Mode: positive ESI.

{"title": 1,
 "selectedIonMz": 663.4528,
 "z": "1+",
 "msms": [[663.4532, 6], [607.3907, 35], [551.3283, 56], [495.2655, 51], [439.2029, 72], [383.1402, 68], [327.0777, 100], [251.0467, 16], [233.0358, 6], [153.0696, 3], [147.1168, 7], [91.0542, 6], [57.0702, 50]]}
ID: Unassigned. RT = 4.8 min

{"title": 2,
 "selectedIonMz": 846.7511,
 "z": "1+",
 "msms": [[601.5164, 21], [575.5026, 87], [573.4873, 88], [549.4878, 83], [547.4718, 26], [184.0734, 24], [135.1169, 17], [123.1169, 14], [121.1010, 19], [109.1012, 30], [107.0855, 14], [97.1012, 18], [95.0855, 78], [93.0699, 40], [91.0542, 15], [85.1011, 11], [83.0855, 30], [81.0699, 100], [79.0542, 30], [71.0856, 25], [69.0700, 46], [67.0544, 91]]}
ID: [M+NH4]+ of TG 50:3, C53H96O6 (rule-based lipid annotation). RT = 4.9 min.
Peak formulas, by exact mass: 575.5026 C37H67O4+; 573.4873 C37H65O4+; 549.4878 C35H65O4+; 547.4718 C35H63O4+; 135.1169 C10H15+; 123.1169 C9H15+; 121.1010 C9H13+; 109.1012 C8H13+; 107.0855 C8H11+; 97.1012 C7H13+; 95.0855 C7H11+; 93.0699 C7H9+; 91.0542 C7H7+; 85.1011 C6H13+; 83.0855 C6H11+; 81.0699 C6H9+; 79.0542 C6H7+; 71.0856 C5H11+; 69.0700 C5H9+; 67.0544 C5H7+

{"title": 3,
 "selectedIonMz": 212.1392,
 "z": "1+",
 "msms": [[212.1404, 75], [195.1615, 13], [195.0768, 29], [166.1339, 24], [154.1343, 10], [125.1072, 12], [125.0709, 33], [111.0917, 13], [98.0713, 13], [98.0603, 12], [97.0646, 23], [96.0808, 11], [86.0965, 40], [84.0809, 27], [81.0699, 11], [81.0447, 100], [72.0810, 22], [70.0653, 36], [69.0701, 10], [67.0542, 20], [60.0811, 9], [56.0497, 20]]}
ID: C10H18N3O2+; most likely C10H17N3O2 as [M+H]+. No structure assigned. (p = 0.90). RT = 5.0 min.
Candidates for C10H17N3O2 [M+H]+, with the chance of each: 2-(1H-imidazol-5-ylmethylamino)-4-methylpentanoic acid, CC(C)CC(NCc1cnc[nH]1)C(=O)O 0.13; CCC(C)C(NCc1cnc[nH]1)C(=O)O (in silico) 0.11; other 0.76
Peak formulas, by exact mass: 212.1404 C10H18N3O2+ (precursor); 166.1339 C9H16N3+; 154.1343 C8H16N3+; 125.1072 C7H13N2+; 125.0709 C6H9N2O+; 111.0917 C6H11N2+; 98.0713 C4H8N3+; 98.0603 C5H8NO+; 97.0646 C6H9O+; 96.0808 C6H10N+; 86.0965 C5H12N+; 84.0809 C5H10N+; 81.0699 C6H9+; 81.0447 C4H5N2+; 72.0810 C4H10N+; 70.0653 C4H8N+; 69.0701 C5H9+; 67.0542 C5H7+; 60.0811 C3H10N+; 56.0497 C3H6N+

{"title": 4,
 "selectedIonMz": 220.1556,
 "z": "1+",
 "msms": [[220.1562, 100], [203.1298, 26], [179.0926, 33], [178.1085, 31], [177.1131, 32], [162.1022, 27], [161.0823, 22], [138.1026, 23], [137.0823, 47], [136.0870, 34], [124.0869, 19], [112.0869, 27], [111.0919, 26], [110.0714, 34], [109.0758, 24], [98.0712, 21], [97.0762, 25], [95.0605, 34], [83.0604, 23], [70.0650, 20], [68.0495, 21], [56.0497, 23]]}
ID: Tentative composition C11H18N5+. (p = 0.52). RT = 5.3 min.
Peak formulas, by exact mass: 220.1562 C11H18N5+ (precursor); 203.1298 C11H15N4+; 178.1085 C8H12N5+; 162.1022 C9H12N3+; 161.0823 C8H9N4+; 138.1026 C7H12N3+; 137.0823 C6H9N4+; 136.0870 C7H10N3+; 124.0869 C6H10N3+; 112.0869 C5H10N3+; 111.0919 C6H11N2+; 110.0714 C5H8N3+; 109.0758 C6H9N2+; 98.0712 C4H8N3+; 97.0762 C5H9N2+; 95.0605 C5H7N2+; 83.0604 C4H7N2+; 70.0650 C4H8N+; 68.0495 C4H6N+; 56.0497 C3H6N+

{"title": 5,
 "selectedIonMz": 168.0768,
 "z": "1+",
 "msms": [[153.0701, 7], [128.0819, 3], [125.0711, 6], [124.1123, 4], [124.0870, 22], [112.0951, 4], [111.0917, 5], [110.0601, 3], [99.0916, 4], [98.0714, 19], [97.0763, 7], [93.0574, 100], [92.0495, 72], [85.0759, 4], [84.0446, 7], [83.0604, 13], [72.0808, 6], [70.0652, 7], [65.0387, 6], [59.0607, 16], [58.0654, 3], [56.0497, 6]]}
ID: Composition C7H10N3O2+; not identified further. (p = 0.98). RT = 5.6 min.
Peak formulas, by exact mass: 125.0711 C6H9N2O+; 124.0870 C6H10N3+; 98.0714 C4H8N3+; 97.0763 C5H9N2+; 93.0574 C6H7N+•; 92.0495 C6H6N+; 84.0446 C4H6NO+; 83.0604 C4H7N2+; 72.0808 C4H10N+; 70.0652 C4H8N+; 65.0387 C5H5+; 59.0607 C2H7N2+; 56.0497 C3H6N+

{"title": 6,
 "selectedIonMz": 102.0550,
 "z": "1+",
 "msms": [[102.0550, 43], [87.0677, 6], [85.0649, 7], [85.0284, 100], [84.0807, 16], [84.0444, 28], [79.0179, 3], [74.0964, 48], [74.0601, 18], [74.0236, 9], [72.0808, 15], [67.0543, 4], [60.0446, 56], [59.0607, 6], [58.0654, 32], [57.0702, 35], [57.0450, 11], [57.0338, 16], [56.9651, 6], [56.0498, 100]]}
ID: Composition C4H8NO2+; not identified further. (p = 1.00). RT = 5.7 min.
Peak formulas, by exact mass: 102.0550 C4H8NO2+ (precursor); 85.0284 C4H5O2+; 84.0444 C4H6NO+; 74.0601 C3H8NO+; 74.0236 C2H4NO2+; 60.0446 C2H6NO+; 58.0654 C3H8N+; 57.0338 C3H5O+; 56.0498 C3H6N+

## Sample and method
Organism or sample type: Mus musculus
Mass spectrometer: Q Exactive
Study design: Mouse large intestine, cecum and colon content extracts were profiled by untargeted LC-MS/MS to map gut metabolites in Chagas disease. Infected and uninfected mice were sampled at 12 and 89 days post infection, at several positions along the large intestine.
Health: Chagas disease
Time: 89 days post infection
Method: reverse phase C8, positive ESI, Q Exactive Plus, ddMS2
Material: cecum tissue
Treatment: Trypanosoma cruzi infection
Dataset: Mice GIMap Large-Intestine Positive
